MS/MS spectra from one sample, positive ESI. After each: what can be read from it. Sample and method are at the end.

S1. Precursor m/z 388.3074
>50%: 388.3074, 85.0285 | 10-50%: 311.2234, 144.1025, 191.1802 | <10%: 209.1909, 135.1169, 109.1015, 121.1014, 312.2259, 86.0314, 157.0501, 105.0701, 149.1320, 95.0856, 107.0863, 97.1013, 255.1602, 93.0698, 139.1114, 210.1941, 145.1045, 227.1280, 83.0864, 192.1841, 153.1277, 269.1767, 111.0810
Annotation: Fragments are those of a acylcarnitine. Mass fits CAR 14:0;O, C21H41NO5, as [M+H]+. Only the carbons, unsaturation and extra oxygens of the chain are known. Eluted at 306 s.
Annotated peaks: 85.0285: C4H5O2+; 109.1015: C8H13+; 121.1014: C9H13+; 135.1169: C10H15+; 144.1025: C7H14NO2+; 191.1802: C14H23+ loss of C7H19NO5; 209.1909: C14H25O+ loss of C7H17NO4; 311.2234: C18H31O4+ loss of C3H11NO; 388.3074: precursor

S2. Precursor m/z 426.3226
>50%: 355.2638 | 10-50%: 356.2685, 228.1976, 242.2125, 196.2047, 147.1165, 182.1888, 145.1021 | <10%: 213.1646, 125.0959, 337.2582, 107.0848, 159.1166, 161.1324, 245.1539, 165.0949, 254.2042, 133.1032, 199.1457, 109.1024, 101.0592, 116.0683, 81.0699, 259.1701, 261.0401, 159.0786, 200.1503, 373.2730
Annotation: Composition C24H44NO5+; not identified further. Class: Steroids and steroid derivatives. (p = 1.00). Eluted at 315 s.
Annotated peaks: 81.0699: C6H9+; 101.0592: C5H9O2+; 107.0848: C8H11+; 109.1024: C8H13+; 125.0959: C8H13O+; 145.1021: C11H13+; 147.1165: C11H15+; 159.1166: C12H15+; 161.1324: C12H17+; 213.1646: C16H21+; 228.1976: C13H26NO2+ loss of C11H18O3; 242.2125: C14H28NO2+ loss of C10H16O3; 355.2638: C24H35O2+ loss of H9NO3; 373.2730: C24H37O3+ loss of 2 H2O + NH3

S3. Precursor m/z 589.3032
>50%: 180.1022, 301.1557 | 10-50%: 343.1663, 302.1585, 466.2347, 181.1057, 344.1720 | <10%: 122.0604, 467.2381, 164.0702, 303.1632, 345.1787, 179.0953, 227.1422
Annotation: Ion C33H41N4O6+, likely [M+H]+ of C33H40N4O6; structure open. (p = 0.97). Eluted at 316 s.
Chance of each structure for C33H40N4O6 [M+H]+: 0.40 C=CC1=C(C)C(Cc2[nH]c(Cc3[nH]c(CC4NC(=O)C(C)=C4C=C)c(C)c3CCC(=O)O)c(CCC(=O)O)c2C)NC1=O; 0.03 C=CC1=C(C)C(Cc2[nH]c(Cc3[nH]c(CC4NC(=O)C(C=C)=C4C)c(C)c3CCC(=O)O)c(CCC(=O)O)c2C)NC1=O (in silico); 0.57 none of these
Annotated peaks: 122.0604: C7H8NO+; 180.1022: C10H14NO2+; 301.1557: C17H21N2O3+; 343.1663: C19H23N2O4+

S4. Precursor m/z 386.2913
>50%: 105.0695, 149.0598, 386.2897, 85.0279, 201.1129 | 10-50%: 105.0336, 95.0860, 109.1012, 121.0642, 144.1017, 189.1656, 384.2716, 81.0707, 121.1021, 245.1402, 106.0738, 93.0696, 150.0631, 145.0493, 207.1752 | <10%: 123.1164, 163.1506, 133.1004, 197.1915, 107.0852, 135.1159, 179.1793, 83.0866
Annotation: CAR 14:1;O, C21H39NO5, [M+H]+; acylcarnitine by its class-specific fragments. Eluted at 316 s.
Annotated peaks: 81.0707: C6H9+; 83.0866: C6H11+; 85.0279: C4H5O2+; 93.0696: C7H9+; 95.0860: C7H11+; 105.0336: C7H5O+; 105.0695: C8H9+; 107.0852: C8H11+; 109.1012: C8H13+; 121.0642: C8H9O+; 121.1021: C9H13+; 123.1164: C9H15+; 133.1004: C10H13+; 135.1159: C10H15+; 144.1017: C7H14NO2+; 145.0493: C6H9O4+; 149.0598: C9H9O2+; 179.1793: C13H23+; 189.1656: C14H21+ loss of C7H19NO5; 197.1915: C13H25O+ loss of C8H15NO4; 201.1129: C10H17O4+ loss of C11H23NO; 207.1752: C14H23O+ loss of C7H17NO4; 245.1402: C12H21O5+ loss of C9H19N; 386.2897: precursor

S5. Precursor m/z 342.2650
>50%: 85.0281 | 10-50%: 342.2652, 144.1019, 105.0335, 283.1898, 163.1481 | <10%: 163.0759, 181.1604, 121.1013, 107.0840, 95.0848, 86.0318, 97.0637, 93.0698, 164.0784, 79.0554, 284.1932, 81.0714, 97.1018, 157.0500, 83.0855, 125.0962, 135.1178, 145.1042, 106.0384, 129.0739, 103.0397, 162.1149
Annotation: acylcarnitine; CAR 12:1; C19H35NO4; [M+H]+. Eluted at 319 s.
Annotated peaks: 85.0281: C4H5O2+; 95.0848: C7H11+; 105.0335: C7H5O+; 121.1013: C9H13+; 144.1019: C7H14NO2+ loss of C12H22O2; 163.0759: C10H11O2+ loss of C9H25NO2; 163.1481: C12H19+ loss of C7H17NO4; 181.1604: C12H21O+ loss of C7H15NO3; 283.1898: C16H27O4+ loss of C3H9N; 342.2652: precursor

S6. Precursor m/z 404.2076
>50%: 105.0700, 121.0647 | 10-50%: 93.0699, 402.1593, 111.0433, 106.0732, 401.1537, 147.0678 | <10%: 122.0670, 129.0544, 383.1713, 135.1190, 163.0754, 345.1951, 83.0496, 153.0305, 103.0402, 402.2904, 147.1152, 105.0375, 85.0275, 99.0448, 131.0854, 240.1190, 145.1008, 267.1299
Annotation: Ion C22H30NO6+, likely [M+NH4]+ of C22H26O6; structure open. (p = 0.93). Eluted at 321 s.
Chance of each structure for C22H26O6 [M+NH4]+: 0.47 Cc1ccc(C2OC3COC(c4ccc(C)cc4)OC3C(C(O)CO)O2)cc1; 0.09 Cc1ccc(C2OCC(C(O)C(O)C3COC(c4ccc(C)cc4)O3)O2)cc1; 0.04 Cc1ccccc1C1OC2COC(c3ccccc3C)OC2C(C(O)CO)O1; 0.03 Cc1ccc(C2OCC(C3OC(c4ccc(C)cc4)OC3C(O)CO)O2)cc1; 0.37 none of these
Annotated peaks: 83.0496: C5H7O+; 93.0699: C7H9+; 103.0402: C4H7O3+; 105.0700: C8H9+; 111.0433: C6H7O2+; 121.0647: C8H9O+; 129.0544: C6H9O3+; 163.0754: C10H11O2+

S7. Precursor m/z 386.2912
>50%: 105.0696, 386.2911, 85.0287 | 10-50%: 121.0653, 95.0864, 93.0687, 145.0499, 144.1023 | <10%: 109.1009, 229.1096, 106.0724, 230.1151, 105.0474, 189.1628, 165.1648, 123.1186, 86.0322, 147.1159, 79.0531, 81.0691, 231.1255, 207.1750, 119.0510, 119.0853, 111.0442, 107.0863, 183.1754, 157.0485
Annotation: Level 3: CAR 14:1;O | C21H39NO5 | [M+H]+. Only the carbons, unsaturation and extra oxygens of the chain are known. Eluted at 323 s.
Annotated peaks: 85.0287: C4H5O2+; 95.0864: C7H11+; 105.0696: C8H9+; 109.1009: C8H13+; 121.0653: C8H9O+; 144.1023: C7H14NO2+; 145.0499: C6H9O4+; 165.1648: C12H21+; 189.1628: C14H21+ loss of C7H19NO5; 386.2911: precursor

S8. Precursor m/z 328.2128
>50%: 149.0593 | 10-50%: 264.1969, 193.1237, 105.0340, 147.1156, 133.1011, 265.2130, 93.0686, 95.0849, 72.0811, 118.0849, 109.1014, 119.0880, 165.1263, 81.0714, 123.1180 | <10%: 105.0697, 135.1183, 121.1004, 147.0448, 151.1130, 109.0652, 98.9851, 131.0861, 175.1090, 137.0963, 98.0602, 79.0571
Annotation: Composition C17H30NO5+; not identified further. (p = 0.93). Eluted at 329 s.
Annotated peaks: 72.0811: C4H10N+; 95.0849: C7H11+; 98.0602: C5H8NO+; 105.0340: C7H5O+; 105.0697: C8H9+; 109.0652: C7H9O+; 109.1014: C8H13+; 121.1004: C9H13+; 123.1180: C9H15+; 131.0861: C10H11+ loss of C7H19NO5; 133.1011: C10H13+ loss of C7H17NO5; 135.1183: C10H15+ loss of C7H15NO5; 137.0963: C9H13O+ loss of C8H17NO4; 147.0448: C9H7O2+ loss of C8H23NO3; 149.0593: C9H9O2+ loss of C8H21NO3; 151.1130: C10H15O+ loss of C7H15NO4; 193.1237: C12H17O2+ loss of C5H13NO3; 264.1969: C16H26NO2+ loss of CH2O2 + H2O

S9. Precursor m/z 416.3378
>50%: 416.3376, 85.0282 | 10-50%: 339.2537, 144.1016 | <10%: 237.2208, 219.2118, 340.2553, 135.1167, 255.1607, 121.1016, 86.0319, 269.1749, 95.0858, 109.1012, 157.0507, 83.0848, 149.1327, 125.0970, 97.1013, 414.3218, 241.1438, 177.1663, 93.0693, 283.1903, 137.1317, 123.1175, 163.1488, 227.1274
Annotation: acylcarnitine; CAR 16:0;O; C23H45NO5; [M+H]+. Eluted at 335 s.
Annotated peaks: 85.0282: C4H5O2+; 135.1167: C10H15+; 144.1016: C7H14NO2+; 219.2118: C16H27+ loss of C7H19NO5; 237.2208: C16H29O+ loss of C7H17NO4; 339.2537: C20H35O4+ loss of C3H11NO; 416.3376: precursor

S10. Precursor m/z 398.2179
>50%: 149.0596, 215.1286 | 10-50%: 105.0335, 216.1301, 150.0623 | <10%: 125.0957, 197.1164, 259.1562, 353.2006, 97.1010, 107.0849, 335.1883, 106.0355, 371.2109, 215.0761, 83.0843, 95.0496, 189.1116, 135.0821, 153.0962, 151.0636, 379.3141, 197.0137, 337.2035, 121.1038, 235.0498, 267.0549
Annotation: Ion C20H32NO7+, likely [M+NH4]+ of C20H28O7; structure open. (p = 0.99). Eluted at 336 s.
Chance of each structure for C20H28O7 [M+NH4]+: 0.14 O=C(O)CCCCCCCC(=O)OCCOCCOC(=O)c1ccccc1 (in silico); 0.86 none of these
Annotated peaks: 105.0335: C7H5O+; 125.0957: C8H13O+; 149.0596: C9H9O2+; 197.1164: C11H17O3+; 215.1286: C11H19O4+ loss of C9H13NO3; 259.1562: C13H23O5+ loss of C7H9NO2

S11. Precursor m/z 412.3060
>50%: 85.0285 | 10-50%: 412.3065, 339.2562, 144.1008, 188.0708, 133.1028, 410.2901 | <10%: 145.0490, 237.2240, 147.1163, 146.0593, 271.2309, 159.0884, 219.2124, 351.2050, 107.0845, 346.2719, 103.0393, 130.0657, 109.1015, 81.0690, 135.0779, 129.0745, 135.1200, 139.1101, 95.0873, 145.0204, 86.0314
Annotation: acylcarnitine; CAR 16:2;O; C23H41NO5; [M+H]+. The places of the oxygens and of any double bond are not determined. Eluted at 336 s.
Annotated peaks: 81.0690: C6H9+; 85.0285: C4H5O2+; 103.0393: C4H7O3+; 107.0845: C8H11+; 109.1015: C8H13+; 130.0657: C9H8N+; 145.0490: C6H9O4+; 146.0593: C9H8NO+; 147.1163: C11H15+; 188.0708: C11H10NO2+; 219.2124: C16H27+ loss of C7H15NO5; 412.3065: precursor

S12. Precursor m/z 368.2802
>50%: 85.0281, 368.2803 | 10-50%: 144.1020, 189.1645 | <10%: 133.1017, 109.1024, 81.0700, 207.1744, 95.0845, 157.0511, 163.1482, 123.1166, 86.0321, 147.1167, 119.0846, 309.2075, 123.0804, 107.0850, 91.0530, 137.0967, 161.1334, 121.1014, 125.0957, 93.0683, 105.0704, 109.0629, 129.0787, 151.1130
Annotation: Lipid: CAR 14:2 (C21H37NO4, [M+H]+). The chain is known only by its carbons and double bonds. Eluted at 337 s.
Annotated peaks: 81.0700: C6H9+; 85.0281: C4H5O2+; 95.0845: C7H11+; 109.1024: C8H13+; 119.0846: C9H11+; 123.1166: C9H15+; 133.1017: C10H13+; 144.1020: C7H14NO2+; 147.1167: C11H15+; 163.1482: C12H19+; 189.1645: C14H21+ loss of C7H17NO4; 207.1744: C14H23O+ loss of C7H15NO3; 309.2075: C18H29O4+ loss of C3H9N; 368.2803: precursor

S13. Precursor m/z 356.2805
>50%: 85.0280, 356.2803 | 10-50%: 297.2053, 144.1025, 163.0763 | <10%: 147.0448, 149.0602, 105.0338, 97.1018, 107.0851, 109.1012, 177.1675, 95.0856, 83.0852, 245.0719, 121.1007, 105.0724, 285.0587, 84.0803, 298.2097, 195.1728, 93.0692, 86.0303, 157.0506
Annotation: Fragments are those of a acylcarnitine. Mass fits CAR 13:1, C20H37NO4, as [M+H]+. Eluted at 337 s.
Annotated peaks: 85.0280: C4H5O2+; 97.1018: C7H13+; 105.0338: C7H5O+; 107.0851: C8H11+; 144.1025: C7H14NO2+; 147.0448: C9H7O2+; 149.0602: C9H9O2+; 163.0763: C10H11O2+ loss of C10H27NO2; 297.2053: C17H29O4+ loss of C3H9N; 356.2803: precursor

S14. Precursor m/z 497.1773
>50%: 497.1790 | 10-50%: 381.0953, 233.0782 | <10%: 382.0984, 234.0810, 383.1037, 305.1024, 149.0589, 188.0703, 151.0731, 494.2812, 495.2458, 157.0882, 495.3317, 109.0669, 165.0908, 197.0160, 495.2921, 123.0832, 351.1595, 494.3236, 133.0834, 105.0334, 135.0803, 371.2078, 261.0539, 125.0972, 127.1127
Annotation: Ion C25H30NaO9+, likely [M+Na]+ of C25H30O9; structure open. (p = 0.91). Eluted at 340 s.
Annotated peaks: 149.0589: C9H9O2+; 233.0782: C11H14NaO4+; 381.0953: C19H18NaO7+ loss of C6H12O2; 497.1790: precursor

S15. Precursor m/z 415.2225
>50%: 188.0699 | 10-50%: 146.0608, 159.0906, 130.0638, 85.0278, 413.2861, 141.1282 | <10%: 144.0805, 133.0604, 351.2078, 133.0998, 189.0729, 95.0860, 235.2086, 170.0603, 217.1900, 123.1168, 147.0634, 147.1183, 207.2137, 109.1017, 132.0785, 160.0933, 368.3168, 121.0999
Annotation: Ion C23H31N2O5+, likely [M+H]+ of C23H30N2O5; structure open. (p = 0.93). Eluted at 343 s.
Annotated peaks: 85.0278: C4H5O2+; 95.0860: C7H11+; 109.1017: C8H13+; 123.1168: C9H15+; 133.0604: C4H9N2O3+; 141.1282: C9H17O+; 144.0805: C10H10N+; 146.0608: C9H8NO+; 147.1183: C11H15+; 170.0603: C11H8NO+; 188.0699: C11H10NO2+; 217.1900: C11H25N2O2+ loss of C12H6O3; 351.2078: C22H27N2O2+ loss of CH2O2 + H2O

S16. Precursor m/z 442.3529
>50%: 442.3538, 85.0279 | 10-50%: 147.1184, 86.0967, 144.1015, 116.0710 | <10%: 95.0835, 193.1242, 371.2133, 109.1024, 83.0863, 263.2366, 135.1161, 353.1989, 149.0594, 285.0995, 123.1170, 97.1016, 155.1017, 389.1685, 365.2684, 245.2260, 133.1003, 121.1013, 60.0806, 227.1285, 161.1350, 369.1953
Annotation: acylcarnitine; CAR 18:1;O; C25H47NO5; [M+H]+. Eluted at 347 s.
Annotated peaks: 60.0806: C3H10N+; 83.0863: C6H11+; 85.0279: C4H5O2+; 86.0967: C5H12N+; 97.1016: C7H13+; 109.1024: C8H13+; 116.0710: C5H10NO2+; 121.1013: C9H13+; 123.1170: C9H15+; 133.1003: C10H13+; 135.1161: C10H15+; 144.1015: C7H14NO2+; 149.0594: C9H9O2+; 227.1285: C12H19O4+; 263.2366: C18H31O+ loss of C7H17NO4; 365.2684: C22H37O4+ loss of C3H11NO; 442.3538: precursor

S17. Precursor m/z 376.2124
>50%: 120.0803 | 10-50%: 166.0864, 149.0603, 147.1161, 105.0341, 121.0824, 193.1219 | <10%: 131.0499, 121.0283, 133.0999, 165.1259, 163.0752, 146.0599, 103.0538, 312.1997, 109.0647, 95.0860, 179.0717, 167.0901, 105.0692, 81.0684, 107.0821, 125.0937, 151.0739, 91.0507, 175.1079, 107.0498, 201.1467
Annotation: Ion C21H30NO5+, likely [M+H]+ of C21H29NO5; structure open. (p = 0.94). Eluted at 349 s.
Annotated peaks: 103.0538: C8H7+; 105.0341: C7H5O+; 120.0803: C8H10N+; 121.0283: C7H5O2+; 131.0499: C9H7O+; 146.0599: C9H8NO+; 147.1161: C11H15+; 149.0603: C9H9O2+; 163.0752: C10H11O2+; 166.0864: C9H12NO2+; 193.1219: C12H17O2+ loss of C9H13NO3

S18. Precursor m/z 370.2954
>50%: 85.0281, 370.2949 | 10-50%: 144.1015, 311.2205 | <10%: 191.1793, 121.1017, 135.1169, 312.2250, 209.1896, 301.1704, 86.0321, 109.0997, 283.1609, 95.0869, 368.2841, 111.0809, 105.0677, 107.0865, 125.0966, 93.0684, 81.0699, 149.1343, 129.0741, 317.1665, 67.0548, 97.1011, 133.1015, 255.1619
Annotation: [M+H]+ of CAR 14:1, C21H39NO4 (rule-based lipid annotation). Eluted at 356 s.
Annotated peaks: 85.0281: C4H5O2+; 121.1017: C9H13+; 135.1169: C10H15+; 144.1015: C7H14NO2+; 191.1793: C14H23+ loss of C7H17NO4; 209.1896: C14H25O+ loss of C7H15NO3; 311.2205: C18H31O4+ loss of C3H9N; 370.2949: precursor

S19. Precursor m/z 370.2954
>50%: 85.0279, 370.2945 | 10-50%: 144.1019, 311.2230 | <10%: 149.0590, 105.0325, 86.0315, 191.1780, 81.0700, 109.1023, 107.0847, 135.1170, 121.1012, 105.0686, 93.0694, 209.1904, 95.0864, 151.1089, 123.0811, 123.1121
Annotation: [M+H]+ of CAR 14:1, C21H39NO4 (rule-based lipid annotation). The chain is known only by its carbons and double bonds. Eluted at 358 s.
Annotated peaks: 81.0700: C6H9+; 85.0279: C4H5O2+; 105.0325: C7H5O+; 107.0847: C8H11+; 109.1023: C8H13+; 135.1170: C10H15+; 144.1019: C7H14NO2+; 149.0590: C9H9O2+; 311.2230: C18H31O4+ loss of C3H9N; 370.2945: precursor

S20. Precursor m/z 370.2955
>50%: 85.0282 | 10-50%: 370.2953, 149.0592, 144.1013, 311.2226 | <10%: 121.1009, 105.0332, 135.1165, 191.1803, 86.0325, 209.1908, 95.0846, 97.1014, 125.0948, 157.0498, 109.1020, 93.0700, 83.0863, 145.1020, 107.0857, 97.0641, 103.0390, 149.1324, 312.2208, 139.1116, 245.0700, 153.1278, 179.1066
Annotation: acylcarnitine; CAR 14:1; C21H39NO4; [M+H]+. The chain is known only by its carbons and double bonds. Eluted at 363 s.
Annotated peaks: 85.0282: C4H5O2+; 105.0332: C7H5O+; 121.1009: C9H13+; 135.1165: C10H15+; 144.1013: C7H14NO2+; 149.0592: C9H9O2+; 191.1803: C14H23+ loss of C7H17NO4; 311.2226: C18H31O4+ loss of C3H9N; 370.2953: precursor

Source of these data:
Source: Homo sapiens
Acquired on: maXis
Preparation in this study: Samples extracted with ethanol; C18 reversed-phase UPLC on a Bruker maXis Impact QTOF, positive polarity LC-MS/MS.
Clinical group: healthy late preterm infant
Method: C18 RP-UPLC maXis Impact positive mode
Material: feces
Repository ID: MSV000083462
